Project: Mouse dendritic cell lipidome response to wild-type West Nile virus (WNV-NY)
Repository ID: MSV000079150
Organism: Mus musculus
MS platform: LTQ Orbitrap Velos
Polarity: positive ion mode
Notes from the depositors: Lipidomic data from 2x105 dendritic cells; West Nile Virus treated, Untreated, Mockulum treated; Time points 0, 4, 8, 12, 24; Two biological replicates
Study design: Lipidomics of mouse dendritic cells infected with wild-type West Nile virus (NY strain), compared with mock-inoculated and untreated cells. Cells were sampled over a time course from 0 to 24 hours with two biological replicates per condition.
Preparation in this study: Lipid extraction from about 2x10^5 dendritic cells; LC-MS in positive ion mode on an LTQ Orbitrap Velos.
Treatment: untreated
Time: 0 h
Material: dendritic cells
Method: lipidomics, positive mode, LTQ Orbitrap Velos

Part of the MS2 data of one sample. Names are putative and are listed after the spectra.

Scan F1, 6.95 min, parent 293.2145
293.214 | 100 = C18H29O3+ (precursor) / 276.207 | 4 / 275.204 | 22 = C18H27O2+ (H2O lost) / 265.219 | 3 = C17H29O2+ (CO lost) / 257.193 | 3 = C18H25O+ (2 H2O lost) / 247.208 | 9 = C17H27O+ (CH2O2 lost)
223.135 | 20 = C13H19O3+ (C5H10 lost) / 205.124 | 2 = C13H17O2+ (C5H12O lost) / 181.124 | 2 = C11H17O2+ / 165.129 | 6 = C11H17O+ / 163.113 | 9 = C11H15O+ / 149.097 | 6 = C10H13O+
145.102 | 2 = C11H13+ / 135.118 | 2 = C10H15+ / 133.103 | 2 = C10H13+ / 125.097 | 3 = C8H13O+ / 121.102 | 2 = C9H13+ / 113.097 | 3 = C7H13O+
109.102 | 2 = C8H13+ / 107.087 | 2 = C8H11+ / 95.087 | 2 = C7H11+ / 95.050 | 6 = C6H7O+
Scan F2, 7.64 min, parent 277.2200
277.217 | 100 = C18H29O2+ (precursor) / 260.212 | 8 / 259.208 | 20 = C18H27O+ (H2O lost) / 249.224 | 10 = C17H29O+ (CO lost) / 231.213 | 62 = C17H27+ (CH2O2 lost) / 221.155 | 4 = C14H21O2+ (C4H8 lost)
179.108 | 18 = C11H15O2+ (C7H14 lost) / 175.150 | 5 = C13H19+ / 165.129 | 8 = C11H17O+ / 165.093 | 5 = C10H13O2+ / 161.134 | 7 = C12H17+ / 161.098 | 7 = C11H13O+
151.113 | 7 = C10H15O+ / 149.134 | 7 = C11H17+ / 147.118 | 14 = C11H15+ / 135.118 | 8 = C10H15+ / 133.102 | 39 = C10H13+ / 121.102 | 7 = C9H13+
119.087 | 7 = C9H11+ / 109.102 | 4 = C8H13+ / 105.071 | 6 = C8H9+ / 95.087 | 4 = C7H11+
Scan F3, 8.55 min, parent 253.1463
253.145 | 16 = C14H21O4+ (precursor) / 221.119 | 100 = C13H17O3+ (CH4O lost) / 193.124 | 44 = C12H17O2+ (C2H4O2 lost) / 179.108 | 5 = C11H15O2+ (C3H6O2 lost) / 175.114 | 5 = C12H15O+ (C2H6O3 lost) / 165.056 | 21 = C9H9O3+ (C5H12O lost)
137.061 | 6 = C8H9O2+ / 133.103 | 6 = C10H13+ / 115.040 | 20 = C5H7O3+

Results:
F1 (293.2145): The ion is C18H29O3+. (p = 0.99)
F2 (277.2200): Tentative composition C18H29O2+. (p = 0.80)
F3 (253.1463): Ion C14H21O4+, likely [M+H]+ of C14H20O4; structure open. (p = 0.96).
Chance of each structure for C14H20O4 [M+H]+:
  COC(=O)CCC(=O)C1=C(C)C(=O)CCC1(C)C (in silico) (9%)
  COC(=O)C1(C)CC2C(=O)CC1(C)C(=O)C2(C)C (7%)
  none of these (84%)
